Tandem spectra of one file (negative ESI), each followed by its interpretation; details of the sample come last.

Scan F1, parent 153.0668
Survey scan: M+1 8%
[78.919] 15
[104.995] 12
[112.040] 31 = C5H6NO2- loss of C2H3N
[123.045] 10
[125.072] 10 = C6H9N2O- loss of CO
[132.990] 13
[138.043] 32 = C6H6N2O2-•
[153.067] 1000 = C7H9N2O2- precursor
Identity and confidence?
The ion is C7H9N2O2-. Possibly formed in the source. Retention time: 247 s. Collision energy 57.

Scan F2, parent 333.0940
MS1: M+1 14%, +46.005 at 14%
[89.024] 1000 = C3H5O3-
[110.025] 43 = C5H4NO2-
[220.931] 58
[243.062] 215 = C9H11N2O6- loss of C3H6O3
What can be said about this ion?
Best ion formula, uncertain: C12H17N2O9-. Retention time: 289 s. Collision energy 57.

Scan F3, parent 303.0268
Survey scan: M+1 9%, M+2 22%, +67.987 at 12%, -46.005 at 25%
[68.996] 1000 = CF3-
[88.042] 291
[112.986] 924 = C2F3O2-
[136.030] 277
[199.979] 317
[232.979] 335
[278.880] 298
Which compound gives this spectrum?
The ion is C8H10F3N2O5S-. Likely class: Carboxylic acids and derivatives. This ion alone may not settle the call. Retention time: 321 s. Collision energy 57.

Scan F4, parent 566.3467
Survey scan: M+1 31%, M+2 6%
[78.959] 99 = O3P-
[281.249] 1000 = C18H33O2-
[506.325] 640 = C25H49NO7P- loss of C2H4O2
Identity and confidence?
Lipid: LPC 18:1 (C26H52NO7P, [M+HCOO]-). The chain is known only by its carbons and double bonds. Retention time: 311 s. Collision energy 57.

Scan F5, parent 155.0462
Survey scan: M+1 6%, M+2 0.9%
[70.030] 1000 = C3H4NO- loss of C3H3NO2
[84.046] 54 = C4H6NO- loss of C2HNO2
[87.009] 217 = C3H3O3- loss of C3H4N2
[93.046] 144 = C5H5N2- loss of CH2O3
[94.030] 191 = C5H4NO- loss of CH3NO2
[95.025] 68 = C4H3N2O- loss of C2H4O2
[96.033] 368 = C4H4N2O-•
[109.041] 268 = C5H5N2O- loss of CH2O2
[111.056] 600 = C5H7N2O- loss of CO2
[155.046] 403 = C6H7N2O3- precursor
Identity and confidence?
The ion is C6H7N2O3-. Retention time: 325 s. Collision energy 57.

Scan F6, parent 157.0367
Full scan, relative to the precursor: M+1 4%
[59.025] 52
[71.025] 115 = C2H3N2O- loss of C2H2N2O2
[97.004] 1000 = C3HN2O2- loss of CH4N2O
[102.002] 41
[114.031] 700 = C3H4N3O2- loss of HNCO
[140.009] 48 = C4H2N3O3- loss of NH3
[157.037] 69 = C4H5N4O3- precursor
Best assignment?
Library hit: Allantoin; C4H6N4O3; [M-H]-; N=C(O)NC1N=C(O)N=C1O. Alternative with the same formula: allantonin (NC(=O)Nc1[nH]c(=O)[nH]c1O). Belongs to Azoles. Retention time: 337 s. Collision energy 57.

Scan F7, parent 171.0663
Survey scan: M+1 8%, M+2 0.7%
[127.076] 1000 = C7H11O2- loss of CO2
[171.066] 236 = C8H11O4- precursor
Annotation?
Likely formula C8H12O4 ([M-H]-, ion C8H11O4-). Retention time: 276 s. Collision energy 57.

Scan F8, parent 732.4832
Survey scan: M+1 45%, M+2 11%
[78.959] 1000 = O3P-
[96.970] 69 = H2O4P-
[152.996] 348 = C3H6O5P-
[253.217] 185 = C16H29O2-
[255.233] 640 = C16H31O2-
[283.264] 48 = C18H35O2-
[391.225] 245 = C19H36O6P-
[409.237] 54 = C19H38O7P-
[645.451] 664 = C35H66O8P- loss of C3H5NO2
[732.480] 160 = C38H71NO10P- precursor
Best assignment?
PS 16:0_16:1, C38H72NO10P, [M-H]-; phosphatidylserine by its class-specific fragments. Retention time: 350 s. Collision energy 57.

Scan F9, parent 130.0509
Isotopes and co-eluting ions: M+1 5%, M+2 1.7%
[88.040] 1000 = C3H6NO2- loss of C2H2O
[130.051] 65 = C5H8NO3- precursor
Best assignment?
The ion is C5H8NO3-. Retention time: 289 s. Collision energy 57.

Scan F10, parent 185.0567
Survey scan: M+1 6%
[57.034] 136 = C3H5O-
[70.030] 45 = C3H4NO-
[71.025] 90 = C2H3N2O-
[74.025] 1000 = C2H4NO2-
[80.013] 43
[84.045] 149 = C4H6NO-
[99.056] 104 = C4H7N2O- loss of C3H2O3
[100.004] 413 = C3H2NO3- loss of C4H7NO
[116.996] 60
[123.056] 59 = C6H7N2O- loss of CH2O3
[125.071] 44
[164.996] 57
[185.058] 48 = C7H9N2O4- precursor
Best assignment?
The ion is C7H9N2O4-. Likely class: Carboxylic acids and derivatives. Possibly formed in the source. Retention time: 279 s. Collision energy 57.

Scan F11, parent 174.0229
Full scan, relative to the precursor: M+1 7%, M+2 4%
[99.925] 43
[102.039] 42 = C4H8NS- loss of C2O3
[112.040] 342 = C5H6NO2- loss of CH2OS
[130.033] 1000 = C5H8NOS- loss of CO2
[146.028] 143 = C5H8NO2S- loss of CO
[174.022] 75 = C6H8NO3S- precursor
What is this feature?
Likely formula C6H9NO3S ([M-H]-, ion C6H8NO3S-). Likely class: Carboxylic acids and derivatives. Retention time: 277 s. Collision energy 57.
Possible structures for C6H9NO3S [M-H]- (probability): 3-formamidothiolane-3-carboxylic acid, O=CNC1(C(=O)O)CCSC1, p=0.23; 5-methyl-6-oxothiomorpholine-3-carboxylic acid, CC1NC(C(=O)O)CSC1=O, p=0.04; O=CN1CC(S)CC1C(=O)O (in silico), p=0.03; something else, p=0.70

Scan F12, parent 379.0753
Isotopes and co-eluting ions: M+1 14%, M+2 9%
[70.030] 49 = C3H4NO-
[74.025] 387 = C2H4NO2-
[96.033] 55
[99.056] 104 = C4H7N2O-
[111.056] 114 = C5H7N2O-
[143.046] 274 = C5H7N2O3-
[155.046] 474 = C6H7N2O3-
[189.034] 1000 = C6H9N2O3S-
Best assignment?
The ion is C12H19N4O6S2-. Likely class: Carboxylic acids and derivatives. Retention time: 325 s. Collision energy 57.

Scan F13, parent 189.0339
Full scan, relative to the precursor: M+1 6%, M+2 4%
[70.030] 108 = C3H4NO-
[74.025] 1000 = C2H4NO2-
[96.033] 111 = C4H4N2O-•
[99.056] 264 = C4H7N2O- loss of C2H2O2S
[111.056] 212 = C5H7N2O- loss of CH2O2S
[143.046] 696 = C5H7N2O3- loss of CH2S
[155.046] 953 = C6H7N2O3- loss of H2S
[189.034] 230 = C6H9N2O3S- precursor
What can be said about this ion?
The ion is C6H9N2O3S-. Likely class: Carboxylic acids and derivatives. Retention time: 327 s. Collision energy 57.

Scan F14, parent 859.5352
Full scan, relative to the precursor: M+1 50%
[78.959] 1000 = O3P-
[96.970] 105 = H2O4P-
[152.996] 92 = C3H6O5P-
[241.011] 135 = C6H10O8P-
[255.234] 106 = C16H31O2-
[283.265] 98 = C18H35O2-
[305.251] 77
[859.545] 51
Identity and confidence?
[M-H]- of PI 36:3, C45H81O13P. Retention time: 350 s. Collision energy 57.

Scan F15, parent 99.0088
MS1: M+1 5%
[55.019] 266 = C3H3O- loss of CO2
[71.014] 218 = C3H3O2- loss of CO
[79.061] 65
[99.009] 1000 = C4H3O3- precursor
Identity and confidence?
Likely formula C4H4O3 ([M-H]-, ion C4H3O3-). Retention time: 230 s. Collision energy 57.
Possible structures for C4H4O3 [M-H]- (probability): Succinic anhydride, O=C1CCC(=O)O1, p=0.39; 3-acetyloxiran-2-one, CC(=O)C1OC1=O, p=0.06; something else, p=0.55

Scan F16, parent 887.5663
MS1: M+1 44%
[78.959] 1000 = O3P-
[96.970] 111 = H2O4P-
[152.996] 90 = C3H6O5P-
[241.012] 149 = C6H10O8P-
[283.265] 195 = C18H35O2-
[305.248] 87 = C20H33O2-
Which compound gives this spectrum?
Likely formula C47H85O13P ([M-H]-, ion C47H84O13P-). Likely class: Glycerophospholipids. Retention time: 351 s. Collision energy 57.

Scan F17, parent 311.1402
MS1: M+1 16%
[60.074] 87
[71.025] 142 = C2H3N2O-
[147.045] 162 = C9H7O2-
[164.072] 127 = C9H10NO2-
[175.088] 131 = C10H11N2O-
[311.140] 1000 = C18H19N2O3- precursor
What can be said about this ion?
Phe-Phe, NC(Cc1ccccc1)C(=O)NC(Cc1ccccc1)C(=O)O or a close isomer (C18H20N2O3, [M-H]-). Likely class: Carboxylic acids and derivatives. Retention time: 347 s. Collision energy 57.
Possible structures for C18H20N2O3 [M-H]- (probability): Phe-Phe, NC(Cc1ccccc1)C(=O)NC(Cc1ccccc1)C(=O)O, p=0.94; something else, p=0.06

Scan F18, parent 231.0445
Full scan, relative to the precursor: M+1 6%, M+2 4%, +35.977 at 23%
[57.034] 77 = C3H5O-
[71.025] 61 = C2H3N2O-
[74.025] 605 = C2H4NO2-
[84.045] 91 = C4H6NO-
[99.926] 66
[100.004] 293 = C3H2NO3-
[109.041] 278 = C5H5N2O-
[143.917] 48
[153.067] 101 = C7H9N2O2- loss of CH2O2S
[185.057] 1000 = C7H9N2O4- loss of CH2S
[197.057] 101 = C8H9N2O4- loss of H2S
Identity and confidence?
Likely formula C8H12N2O4S ([M-H]-, ion C8H11N2O4S-). Likely class: Carboxylic acids and derivatives. Retention time: 277 s. Collision energy 57.
Possible structures for C8H12N2O4S [M-H]- (probability): 2-[(3-acetyl-1,3-thiazolidine-4-carbonyl)amino]acetic acid, CC(=O)N1CSCC1C(=O)NCC(=O)O, p=0.34; something else, p=0.66

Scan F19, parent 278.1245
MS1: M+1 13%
[87.009] 1000 = C3H3O3-
Identity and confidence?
The ion is C11H20NO7-. Retention time: 312 s. Collision energy 57.

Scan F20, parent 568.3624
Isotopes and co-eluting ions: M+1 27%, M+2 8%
[78.959] 237 = O3P-
[283.264] 728 = C18H35O2-
[489.785] 45
[508.341] 1000 = C25H51NO7P- loss of C2H4O2
Best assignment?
Lipid: LPC 18:0 (C26H54NO7P, [M+HCOO]-). Retention time: 315 s. Collision energy 57.

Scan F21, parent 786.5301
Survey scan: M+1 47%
[78.959] 1000 = O3P-
[96.970] 56 = H2O4P-
[152.996] 260 = C3H6O5P-
[279.232] 66 = C18H31O2-
[281.248] 289 = C18H33O2-
[283.264] 221 = C18H35O2-
[417.242] 126 = C21H38O6P-
[419.259] 109 = C28H35O3-
[699.497] 526 = C39H72O8P- loss of C3H5NO2
[786.521] 81 = C42H77NO10P- precursor
What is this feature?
PS 18:1_18:1, C42H78NO10P, [M-H]-; phosphatidylserine by its class-specific fragments. Retention time: 346 s. Collision energy 57.

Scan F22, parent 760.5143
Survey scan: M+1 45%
[78.959] 1000 = O3P-
[96.970] 42 = H2O4P-
[152.996] 254 = C3H6O5P-
[253.218] 108 = C16H29O2-
[255.233] 146 = C16H31O2-
[281.248] 55 = C18H33O2-
[283.264] 300 = C18H35O2-
[389.211] 58 = C19H34O6P-
[391.227] 54 = C26H31O3-
[419.256] 146 = C21H40O6P-
[673.482] 497 = C37H70O8P- loss of C3H5NO2
[760.513] 101 = C40H75NO10P- precursor
Annotation?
phosphatidylserine; PS 34:1; C40H76NO10P; [M-H]-. Retention time: 349 s. Collision energy 57.

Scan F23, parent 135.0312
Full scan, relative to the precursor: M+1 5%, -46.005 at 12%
[65.014] 217 = C3HN2- loss of C2H2N2O
[66.010] 72
[92.025] 1000 = C4H2N3- loss of HNCO
[135.031] 734 = C5H3N4O- precursor
What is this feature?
The ion is C5H3N4O-. Likely class: Imidazopyrimidines. Retention time: 296 s. Collision energy 57.

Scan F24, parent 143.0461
[58.026] 110
[74.025] 1000 = C2H4NO2- loss of C3H3NO
[81.987] 111
[113.121] 116
Which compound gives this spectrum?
Likely formula C5H8N2O3 ([M-H]-, ion C5H7N2O3-). Retention time: 326 s. Collision energy 57.

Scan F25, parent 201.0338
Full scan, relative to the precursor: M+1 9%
[62.920] 84
[74.025] 448 = C2H4NO2-
[83.033] 87
[104.996] 96
[110.025] 149 = C5H4NO2- loss of C2H5NOS
[111.028] 174 = C6H7S- loss of CH2N2O3
[123.056] 936 = C6H7N2O- loss of CH2O2S
[157.044] 99 = C6H9N2OS- loss of CO2
[167.046] 1000 = C7H7N2O3- loss of H2S
Identity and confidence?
The ion is C7H9N2O3S-. Likely class: Carboxylic acids and derivatives. Retention time: 290 s. Collision energy 57.

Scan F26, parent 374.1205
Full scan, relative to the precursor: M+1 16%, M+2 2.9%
[88.040] 631 = C3H6NO2-
[130.051] 1000 = C5H8NO3-
Which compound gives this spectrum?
Ion C14H20N3O9-; neutral C14H21N3O9, RDBE 6; structure open. Retention time: 288 s. Collision energy 57.

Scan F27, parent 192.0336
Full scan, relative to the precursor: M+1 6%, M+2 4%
[71.014] 67 = C3H3O2-
[114.056] 1000 = C5H8NO2- loss of CH2O2S
[158.046] 60 = C6H8NO4- loss of H2S
[192.034] 112 = C6H10NO4S- precursor
Which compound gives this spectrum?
Likely formula C6H11NO4S ([M-H]-, ion C6H10NO4S-). Likely class: Carboxylic acids and derivatives. Retention time: 342 s. Collision energy 57.
Possible structures for C6H11NO4S [M-H]- (probability): 2-(1-carboxyethylamino)-3-sulfanylpropanoic acid, CC(NC(CS)C(=O)O)C(=O)O, p=0.16; 2-(2-sulfanylethylamino)butanedioic acid, O=C(O)CC(NCCS)C(=O)O, p=0.05; something else, p=0.79

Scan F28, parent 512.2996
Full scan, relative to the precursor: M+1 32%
[78.959] 271 = O3P-
[227.201] 660 = C14H27O2-
[452.279] 1000 = C21H43NO7P- loss of C2H4O2
[475.561] 65
[497.794] 77
Best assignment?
lysophosphatidylcholine; LPC 14:0; C22H46NO7P; [M+HCOO]-. The spectrum gives chain length, not branching or attachment site. Retention time: 327 s. Collision energy 57.

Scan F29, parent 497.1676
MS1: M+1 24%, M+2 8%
[68.942] 35
[76.087] 33
[79.958] 225
[83.032] 33
[93.034] 279 = C6H5O-
[108.022] 410 = C6H4O2-•
[171.983] 512 = C6H4O4S-•
[172.991] 83 = C6H5O4S-
[217.017] 149 = C8H9O5S-
[239.966] 40
[277.698] 33
[418.167] 41
[431.816] 36
[497.168] 1000 = C24H33O7S2- precursor
Identity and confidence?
Likely formula C24H34O7S2 ([M-H]-, ion C24H33O7S2-). Likely class: Benzene and substituted derivatives. Retention time: 334 s. Collision energy 57.
Possible structures for C24H34O7S2 [M-H]- (probability): 4-dodecyl-2-(4-sulfophenoxy)benzenesulfonic acid, CCCCCCCCCCCCc1ccc(S(=O)(=O)O)c(Oc2ccc(S(=O)(=O)O)cc2)c1, p=0.22; 2-dodecyl-4-(4-sulfophenoxy)benzenesulfonic acid, CCCCCCCCCCCCc1cc(Oc2ccc(S(=O)(=O)O)cc2)ccc1S(=O)(=O)O, p=0.07; 2-dodecyl-6-(4-sulfophenoxy)benzenesulfonic acid, CCCCCCCCCCCCc1cccc(Oc2ccc(S(=O)(=O)O)cc2)c1S(=O)(=O)O, p=0.07; 2-dodecyl-3-(2-sulfophenoxy)benzenesulfonic acid, CCCCCCCCCCCCc1c(Oc2ccccc2S(=O)(=O)O)cccc1S(=O)(=O)O, p=0.05; 5-dodecyl-2-(4-sulfophenoxy)benzenesulfonic acid, CCCCCCCCCCCCc1ccc(Oc2ccc(S(=O)(=O)O)cc2)c(S(=O)(=O)O)c1, p=0.04; something else, p=0.55

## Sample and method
Organism: Homo sapiens
Mass spectrometer: Thermo Q Exactive HF hybrid Orbitrap
Strain: A549
Material: A549 cells
Time: 4 days
Treatment: mock infection (DMEM only)
Sample metadata: genotype: Human
Title: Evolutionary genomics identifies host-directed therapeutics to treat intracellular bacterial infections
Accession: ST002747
